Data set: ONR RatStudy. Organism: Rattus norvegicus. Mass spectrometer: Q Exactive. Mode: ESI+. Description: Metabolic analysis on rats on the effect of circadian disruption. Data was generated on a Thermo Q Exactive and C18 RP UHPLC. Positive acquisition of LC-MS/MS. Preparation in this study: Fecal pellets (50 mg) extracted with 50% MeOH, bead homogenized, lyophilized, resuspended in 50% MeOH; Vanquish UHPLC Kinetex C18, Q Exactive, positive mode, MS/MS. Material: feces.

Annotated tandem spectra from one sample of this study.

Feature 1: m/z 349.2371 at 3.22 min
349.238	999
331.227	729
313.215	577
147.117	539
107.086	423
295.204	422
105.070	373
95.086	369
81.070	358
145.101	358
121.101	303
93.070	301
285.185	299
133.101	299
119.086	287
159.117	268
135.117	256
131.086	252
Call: Composition C21H33O4+; not identified further.
Annotated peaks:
349.238 = C21H33O4+ precursor
331.227 = C21H31O3+ loss of H2O
313.215 = C21H29O2+ loss of 2 H2O
295.204 = C21H27O+ loss of 3 H2O
285.185 = C19H25O2+ loss of C2H8O2
159.117 = C12H15+
147.117 = C11H15+
145.101 = C11H13+
135.117 = C10H15+
133.101 = C10H13+
131.086 = C10H11+
121.101 = C9H13+
119.086 = C9H11+
107.086 = C8H11+
105.070 = C8H9+
95.086 = C7H11+
93.070 = C7H9+
81.070 = C6H9+

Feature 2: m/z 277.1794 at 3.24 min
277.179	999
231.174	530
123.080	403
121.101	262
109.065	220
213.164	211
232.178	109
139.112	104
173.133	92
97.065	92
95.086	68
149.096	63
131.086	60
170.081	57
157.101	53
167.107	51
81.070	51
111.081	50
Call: C17H25O3+; most likely C17H24O3 as [M+H]+. No structure assigned.
Annotated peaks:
277.179 = C17H25O3+ precursor
231.174 = C16H23O+ loss of CH2O2
213.164 = C16H21+ loss of CH2O2 + H2O
173.133 = C13H17+
167.107 = C10H15O2+
157.101 = C12H13+
149.096 = C10H13O+
139.112 = C9H15O+
131.086 = C10H11+
123.080 = C8H11O+
121.101 = C9H13+
111.081 = C7H11O+
109.065 = C7H9O+
97.065 = C6H9O+
95.086 = C7H11+
81.070 = C6H9+
Possible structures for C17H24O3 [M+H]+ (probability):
0.43 13-Keto-8(14)-Podocarpen-18-oic acid, CC1(C(=O)O)CCCC2(C)C3CCC(=O)C=C3CCC12
0.57 something else

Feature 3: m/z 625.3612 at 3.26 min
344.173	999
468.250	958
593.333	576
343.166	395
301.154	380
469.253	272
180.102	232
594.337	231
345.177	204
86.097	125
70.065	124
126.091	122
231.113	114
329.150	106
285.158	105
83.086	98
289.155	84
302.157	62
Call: C34H49N4O7+; most likely C34H48N4O7 as [M+H]+. No structure assigned. Likely class: Tetrapyrroles and derivatives.
Annotated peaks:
593.333 = C33H45N4O6+ loss of CH4O
468.250 = C26H34N3O5+
343.166 = C19H23N2O4+
329.150 = C18H21N2O4+
301.154 = C17H21N2O3+
289.155 = C16H21N2O3+
285.158 = C17H21N2O2+
231.113 = C13H15N2O2+
180.102 = C10H14NO2+
126.091 = C7H12NO+
86.097 = C5H12N+
83.086 = C6H11+
70.065 = C4H8N+

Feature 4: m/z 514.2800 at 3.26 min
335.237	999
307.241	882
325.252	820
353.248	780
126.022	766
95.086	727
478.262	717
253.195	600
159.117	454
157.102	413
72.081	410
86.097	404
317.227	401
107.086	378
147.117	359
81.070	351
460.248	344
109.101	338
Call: C26H44NO7S+; most likely C26H43NO7S as [M+H]+. No structure assigned. Likely class: Steroids and steroid derivatives.
Annotated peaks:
478.262 = C26H40NO5S+ loss of 2 H2O
460.248 = C23H40O7S+•
353.248 = C24H33O2+
335.237 = C24H31O+
325.252 = C23H33O+
317.227 = C24H29+
307.241 = C23H31+
253.195 = C19H25+
159.117 = C12H15+
157.102 = C12H13+
147.117 = C11H15+
126.022 = C2H8NO3S+
109.101 = C8H13+
107.086 = C8H11+
95.086 = C7H11+
86.097 = C5H12N+
81.070 = C6H9+
72.081 = C4H10N+
Possible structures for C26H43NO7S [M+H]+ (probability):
0.20 CC(=CCC(=O)NCCS(=O)(=O)O)C1CCC2C3C(O)C(O)C4CC(O)CCC4(C)C3CCC12C (in silico)
0.03 CC(C=CC(=O)NCCS(=O)(=O)O)C1CCC2C3C(O)CC4CC(O)CCC4(C)C3CC(O)C12C (in silico)
0.77 something else

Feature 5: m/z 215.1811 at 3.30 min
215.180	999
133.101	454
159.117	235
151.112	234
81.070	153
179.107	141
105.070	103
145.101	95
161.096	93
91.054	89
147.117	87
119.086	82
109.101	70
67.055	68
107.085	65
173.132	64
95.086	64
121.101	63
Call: Composition C16H23+; not identified further.
Annotated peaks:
215.180 = C16H23+ precursor
173.132 = C13H17+ loss of C3H6
159.117 = C12H15+ loss of C4H8
147.117 = C11H15+ loss of C5H8
145.101 = C11H13+ loss of C5H10
133.101 = C10H13+ loss of C6H10
121.101 = C9H13+ loss of C7H10
119.086 = C9H11+ loss of C7H12
109.101 = C8H13+
107.085 = C8H11+
105.070 = C8H9+
95.086 = C7H11+
91.054 = C7H7+
81.070 = C6H9+
67.055 = C5H7+

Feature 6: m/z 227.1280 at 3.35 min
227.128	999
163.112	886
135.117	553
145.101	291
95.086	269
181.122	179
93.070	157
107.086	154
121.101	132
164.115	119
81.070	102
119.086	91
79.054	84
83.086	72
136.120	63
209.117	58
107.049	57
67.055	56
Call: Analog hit: Dodecanedioic acid | O=C(O)CCCCCCCCCCC(=O)O | [M+H]+ | delta -4.0313 | -H4. Formula C12H18O4, [M+H]+. The link is tentative.
Annotated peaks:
227.128 = C12H19O4+ precursor
209.117 = C12H17O3+ loss of H2O
181.122 = C11H17O2+ loss of CH2O2
163.112 = C11H15O+ loss of CH2O2 + H2O
145.101 = C11H13+ loss of CH6O4
135.117 = C10H15+ loss of C2H4O4
121.101 = C9H13+
119.086 = C9H11+
107.086 = C8H11+
107.049 = C7H7O+
95.086 = C7H11+
93.070 = C7H9+
83.086 = C6H11+
81.070 = C6H9+
79.054 = C6H7+
67.055 = C5H7+

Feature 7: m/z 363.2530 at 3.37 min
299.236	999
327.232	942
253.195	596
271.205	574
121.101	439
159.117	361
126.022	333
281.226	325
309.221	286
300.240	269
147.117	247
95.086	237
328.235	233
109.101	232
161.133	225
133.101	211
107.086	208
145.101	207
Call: C22H35O4+; most likely C22H34O4 as [M+H]+. No structure assigned. Likely class: Steroids and steroid derivatives.
Annotated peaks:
327.232 = C22H31O2+ loss of 2 H2O
309.221 = C22H29O+ loss of 3 H2O
299.236 = C21H31O+ loss of CH2O2 + H2O
281.226 = C21H29+ loss of CH6O4
271.205 = C19H27O+ loss of C3H8O3
253.195 = C19H25+
161.133 = C12H17+
159.117 = C12H15+
147.117 = C11H15+
145.101 = C11H13+
133.101 = C10H13+
121.101 = C9H13+
109.101 = C8H13+
107.086 = C8H11+
95.086 = C7H11+
Possible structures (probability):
0.12 Dinorhyocholic acid, CC(C(=O)O)C1CCC2C3C(O)C(O)C4CC(O)CCC4(C)C3CCC12C as [M+H-H2O]+
0.09 CC1C(=O)OC2CC3C4CCC5CC(O)C(O)CC5(C)C4CCC3(C)C21 as [M+H]+
0.08 CC(C(=O)O)C1CCC2C3CCC4CC(O)CCC4(C)C3C(=O)CC12C as [M+H]+
0.07 Dinoravicholic acid, CC(C(=O)O)C1C(O)CC2C3C(O)CC4CC(O)CCC4(C)C3CCC21C as [M+H-H2O]+
0.64 something else

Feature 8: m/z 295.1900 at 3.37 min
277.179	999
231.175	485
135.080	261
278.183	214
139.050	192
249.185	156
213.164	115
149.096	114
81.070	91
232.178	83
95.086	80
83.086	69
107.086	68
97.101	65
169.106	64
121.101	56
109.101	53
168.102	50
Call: C17H27O4+; most likely C17H26O4 as [M+H]+. No structure assigned.
Annotated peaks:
277.179 = C17H25O3+ loss of H2O
249.185 = C16H25O2+ loss of CH2O2
231.175 = C16H23O+ loss of CH2O2 + H2O
213.164 = C16H21+ loss of CH6O4
149.096 = C10H13O+
135.080 = C9H11O+
121.101 = C9H13+
109.101 = C8H13+
107.086 = C8H11+
97.101 = C7H13+
95.086 = C7H11+
83.086 = C6H11+
81.070 = C6H9+
